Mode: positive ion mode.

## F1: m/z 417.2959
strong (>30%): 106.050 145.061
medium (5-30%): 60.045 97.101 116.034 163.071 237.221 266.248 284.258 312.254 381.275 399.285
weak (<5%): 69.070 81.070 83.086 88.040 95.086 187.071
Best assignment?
Assigned ions: 399.285 C21H39N2O5+, 312.254 C18H34NO3+, 145.061 C5H9N2O3+, 106.050 C3H8NO3+. Likely formula C21H40N2O6 ([M+H]+, ion C21H41N2O6+). tR 5.1 min.
Structure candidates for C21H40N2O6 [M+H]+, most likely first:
- CCCCCCCCCCCCCC(O)CC(=O)NCC(=O)NC(CO)C(=O)O (in silico), p=0.15
- CC(C)CCCCCCCCCCC(O)CC(=O)NCC(=O)NC(CO)C(=O)O (in silico), p=0.06
- something else, p=0.79

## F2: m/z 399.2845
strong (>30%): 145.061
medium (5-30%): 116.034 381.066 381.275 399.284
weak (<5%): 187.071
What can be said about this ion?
Ion formula C21H39N2O5+; adduct and structure open. tR 5.1 min.

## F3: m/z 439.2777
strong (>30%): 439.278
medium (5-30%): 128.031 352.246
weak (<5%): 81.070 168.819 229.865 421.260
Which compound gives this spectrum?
Likely formula C21H40N2O6 ([M+Na]+, ion C21H40N2NaO6+). tR 5.1 min.
Structure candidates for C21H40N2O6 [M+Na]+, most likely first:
- CCCCCCCCCCCCCC(O)CC(=O)NCC(=O)NC(CO)C(=O)O (in silico), p=0.07
- CC(C)CCCCCCCCCCC(O)CC(=O)NCC(=O)NC(CO)C(=O)O (in silico), p=0.05
- something else, p=0.88

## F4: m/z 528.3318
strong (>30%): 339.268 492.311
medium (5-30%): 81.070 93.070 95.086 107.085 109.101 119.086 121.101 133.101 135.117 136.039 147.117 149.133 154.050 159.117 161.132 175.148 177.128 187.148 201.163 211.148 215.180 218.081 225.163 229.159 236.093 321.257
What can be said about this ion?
Peaks explained: 492.311 C31H42NO4+, 339.268 C24H35O+, 321.257 C24H33+. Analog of Tyr-DCA (CC(CCC(=O)NC(Cc1ccc(O)cc1)C(=O)O)C1CCC2C3CCC4CC(O)CCC4(C)C3CC(O)C12C); mass difference -28.0313, -C2H4. Formula C31H45NO6, [M+H]+. The link is tentative. tR 5.2 min.

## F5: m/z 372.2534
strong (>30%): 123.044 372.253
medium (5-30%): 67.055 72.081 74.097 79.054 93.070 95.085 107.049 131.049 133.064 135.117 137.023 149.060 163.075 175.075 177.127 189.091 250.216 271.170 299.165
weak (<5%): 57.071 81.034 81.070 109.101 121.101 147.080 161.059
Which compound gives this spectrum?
Ion formula C23H34NO3+; adduct and structure open. tR 5.2 min.

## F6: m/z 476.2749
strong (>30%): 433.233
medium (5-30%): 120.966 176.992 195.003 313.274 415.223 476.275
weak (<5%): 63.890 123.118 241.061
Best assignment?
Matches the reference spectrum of LPE 16:0: C21H44NO7P, ion [M+Na]+. The spectrum gives chain length, not branching or attachment site. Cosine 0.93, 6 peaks. tR 5.2 min.

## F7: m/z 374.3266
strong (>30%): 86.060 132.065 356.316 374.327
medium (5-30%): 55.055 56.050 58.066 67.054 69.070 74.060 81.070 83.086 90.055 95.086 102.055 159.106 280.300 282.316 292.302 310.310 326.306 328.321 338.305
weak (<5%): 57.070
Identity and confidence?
Fragment formulas: 356.316 C21H42NO3+, 132.065 C5H10NO3+. Likely formula C21H43NO4 ([M+H]+, ion C21H44NO4+). tR 5.2 min.
Structure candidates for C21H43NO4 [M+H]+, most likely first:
- CCCCCCCCCCCCCCCC(O)C(CO)NC(C)C(=O)O (in silico), p=0.20
- something else, p=0.80

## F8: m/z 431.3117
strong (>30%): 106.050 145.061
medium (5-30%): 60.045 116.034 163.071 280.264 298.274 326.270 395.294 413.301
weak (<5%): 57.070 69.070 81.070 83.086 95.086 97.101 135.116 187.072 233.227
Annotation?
Likely formula C22H42N2O6 ([M+H]+, ion C22H43N2O6+). tR 5.3 min.
Structure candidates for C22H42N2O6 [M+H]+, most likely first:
- N-3-hydroxy-13-methyl-hexadecanoyl glycyl-serine, CC(C)CCCCCCCCCCCC(O)CC(=O)NCC(=O)NC(CO)C(=O)O, p=0.30
- CCCCCCCCCCCCCCC(O)CC(=O)NCC(=O)NC(CO)C(=O)O (in silico), p=0.03
- CCCC(C)CCCCCCCCCC(O)CC(=O)NCC(=O)NC(CO)C(=O)O, p=0.03
- something else, p=0.64

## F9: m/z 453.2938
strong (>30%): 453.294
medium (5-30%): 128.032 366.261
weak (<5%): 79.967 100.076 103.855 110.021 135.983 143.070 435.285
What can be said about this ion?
Likely formula C22H42N2O6 ([M+Na]+, ion C22H42N2NaO6+). tR 5.3 min.
Structure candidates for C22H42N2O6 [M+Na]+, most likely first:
- N-3-hydroxy-13-methyl-hexadecanoyl glycyl-serine, CC(C)CCCCCCCCCCCC(O)CC(=O)NCC(=O)NC(CO)C(=O)O, p=0.44
- CCCCCCCCCCCCCCC(O)CC(=O)NCC(=O)NC(CO)C(=O)O (in silico), p=0.05
- something else, p=0.51

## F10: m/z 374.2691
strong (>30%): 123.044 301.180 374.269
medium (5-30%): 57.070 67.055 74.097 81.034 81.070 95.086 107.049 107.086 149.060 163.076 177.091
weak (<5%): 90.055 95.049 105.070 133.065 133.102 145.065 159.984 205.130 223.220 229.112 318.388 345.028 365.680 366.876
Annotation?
Likely formula C23H35NO3 ([M+H]+, ion C23H36NO3+). tR 5.3 min.
Structure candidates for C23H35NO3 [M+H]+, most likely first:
- CC(C)CNC(=O)C=CC=CCCCCCCCCc1ccc(O)c(O)c1 (in silico), p=0.20
- something else, p=0.80

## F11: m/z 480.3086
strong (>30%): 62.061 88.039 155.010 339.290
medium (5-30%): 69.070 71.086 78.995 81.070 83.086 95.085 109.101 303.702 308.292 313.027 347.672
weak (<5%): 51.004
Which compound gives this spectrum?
Peaks explained: 339.290 C21H39O3+, 155.010 C3H8O5P+, 95.085 C7H11+, 88.039 C3H6NO2+, 81.070 C6H9+, 62.061 C2H8NO+. LPE 18:1, C23H46NO7P, [M+H]+; lysophosphatidylethanolamine by its class-specific fragments. tR 5.3 min.

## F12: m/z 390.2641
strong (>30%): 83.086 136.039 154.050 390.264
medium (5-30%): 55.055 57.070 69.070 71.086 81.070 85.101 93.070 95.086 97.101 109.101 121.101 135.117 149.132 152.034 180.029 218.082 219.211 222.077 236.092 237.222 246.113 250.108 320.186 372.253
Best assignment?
Likely formula C23H35NO4 ([M+H]+, ion C23H36NO4+). tR 5.3 min.

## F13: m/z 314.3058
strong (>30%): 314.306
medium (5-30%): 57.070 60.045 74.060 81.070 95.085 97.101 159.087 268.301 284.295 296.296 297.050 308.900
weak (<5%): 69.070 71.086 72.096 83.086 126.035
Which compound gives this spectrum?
Main product ions: 296.296 C19H38NO+, 284.295 C18H38NO+, 60.045 C2H6NO+. Ion formula C19H40NO2+; adduct and structure open. tR 5.3 min.
Structure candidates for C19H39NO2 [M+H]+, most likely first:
- 2-amino-1-hydroxynonadecan-3-one, CCCCCCCCCCCCCCCCC(=O)C(N)CO, p=0.10
- something else, p=0.90

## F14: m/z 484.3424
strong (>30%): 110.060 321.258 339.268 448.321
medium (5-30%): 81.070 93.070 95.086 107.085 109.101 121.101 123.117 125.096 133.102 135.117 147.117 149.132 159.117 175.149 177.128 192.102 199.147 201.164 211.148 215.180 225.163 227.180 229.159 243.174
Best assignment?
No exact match. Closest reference: Phe-HDCA, CC(CCC(=O)NC(Cc1ccccc1)C(=O)O)C1CCC2C3CC(O)C4CC(O)CCC4(C)C3CCC12C ([M+H]+ 540.3684), shifted by -56.0262 (-C3H4O). That gives C30H45NO4 ([M+H]+). The link is tentative. tR 5.4 min.

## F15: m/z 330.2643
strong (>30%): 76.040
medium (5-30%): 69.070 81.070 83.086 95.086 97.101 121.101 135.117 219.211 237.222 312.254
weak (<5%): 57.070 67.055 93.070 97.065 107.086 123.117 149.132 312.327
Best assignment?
Peaks explained: 312.254 C18H34NO3+, 76.040 C2H6NO2+. [M+H]+, C18H35NO4, C(=O)(CC(O)CCCCCCCCCCCCC)NCC(=O)O, 3-hydroxyhexadecanoyl glycine [level 2] Chain, branch and double-bond positions are not determined. tR 5.5 min.

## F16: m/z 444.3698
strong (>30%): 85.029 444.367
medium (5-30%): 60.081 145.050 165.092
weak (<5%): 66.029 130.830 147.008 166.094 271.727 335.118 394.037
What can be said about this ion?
[M+H]+ of CAR 18:0;O, C25H49NO5 (rule-based lipid annotation). tR 5.5 min.

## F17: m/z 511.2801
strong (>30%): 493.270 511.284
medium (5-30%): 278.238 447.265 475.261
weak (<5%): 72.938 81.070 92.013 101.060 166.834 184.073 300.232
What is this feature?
Peaks explained: 493.270 C29H37N2O5+, 475.261 C29H35N2O4+, 447.265 C28H35N2O3+. Likely formula C29H38N2O6 ([M+H]+, ion C29H39N2O6+). tR 5.5 min.
Structure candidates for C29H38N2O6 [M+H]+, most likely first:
- Maltophilin, CCC1CC2CC3C4CC=CC(=O)NCCC(O)C5NC(=O)C(=C(O)C=CC4CC(=O)C3C2C1C)C5=O, p=0.44
- 10-epi-FI-2, CCC1CC2CC3C4CC=CC(=O)NCCCC5NC(=O)C(=C(O)C=CC4CC(=O)C3C2(O)C1C)C5=O, p=0.17
- Combamide B, CC(O)C1(O)CC2CC3C=CC=CC(=O)NCCCC4NC(=O)C(=C(O)C=CC=CCC3C2C1C)C4=O, p=0.10
- CCC1CC2CC3C4C=CC5C(O)=NCCC(O)C6N=C(O)C(=C6O)C(=O)C5C=CC4C(O)C3C2C1C, p=0.04
- something else, p=0.25

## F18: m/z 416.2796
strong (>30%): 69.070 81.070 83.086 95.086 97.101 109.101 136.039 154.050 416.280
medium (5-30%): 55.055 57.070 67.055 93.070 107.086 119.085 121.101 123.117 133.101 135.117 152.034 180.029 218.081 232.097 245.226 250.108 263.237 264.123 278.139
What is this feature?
Likely formula C25H37NO4 ([M+H]+, ion C25H38NO4+). tR 5.5 min.

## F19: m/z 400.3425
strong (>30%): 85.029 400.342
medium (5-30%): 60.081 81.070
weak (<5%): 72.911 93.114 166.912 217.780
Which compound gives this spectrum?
Main product ions: 85.029 C4H5O2+, 81.070 C6H9+, 60.081 C3H10N+. Ion formula C23H46NO4+; adduct and structure open. tR 5.5 min.

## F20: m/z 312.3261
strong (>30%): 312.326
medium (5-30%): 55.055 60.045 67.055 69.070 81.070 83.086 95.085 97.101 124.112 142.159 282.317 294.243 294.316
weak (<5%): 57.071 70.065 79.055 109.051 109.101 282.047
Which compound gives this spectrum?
Fragment formulas: 282.317 C19H40N+, 142.159 C9H20N+, 95.085 C7H11+, 83.086 C6H11+, 69.070 C5H9+, 60.045 C2H6NO+. Ion formula C20H42NO+; adduct and structure open. tR 5.5 min.

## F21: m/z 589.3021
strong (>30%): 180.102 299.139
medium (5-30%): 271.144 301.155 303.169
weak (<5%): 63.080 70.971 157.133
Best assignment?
Main product ions: 303.169 C17H23N2O3+, 299.139 C17H19N2O3+, 180.102 C10H14NO2+. Ion formula C33H41N4O6+; adduct and structure open. tR 5.5 min.

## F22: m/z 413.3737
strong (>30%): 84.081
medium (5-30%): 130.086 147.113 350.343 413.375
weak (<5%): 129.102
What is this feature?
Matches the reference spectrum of Lys-C18:0. Formula C24H48N2O3, ion [M+H]+, structure CCCCCCCCCCCCCCCCCC(=O)NC(CCCCN)C(=O)O. Chain isomers are possible. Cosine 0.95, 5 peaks. tR 5.6 min.

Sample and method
Organism: Homo sapiens
Mass spectrometer: Q Exactive
This injection: material: feces; treatment: Rox diet; clinical group: rheumatoid arthritis; time: day 0 of diet
Study: Pilot Data - Human Rheumatoid arthritis
Tags: blood serum, blood plasma, fecal, human, metabolomics
Accession: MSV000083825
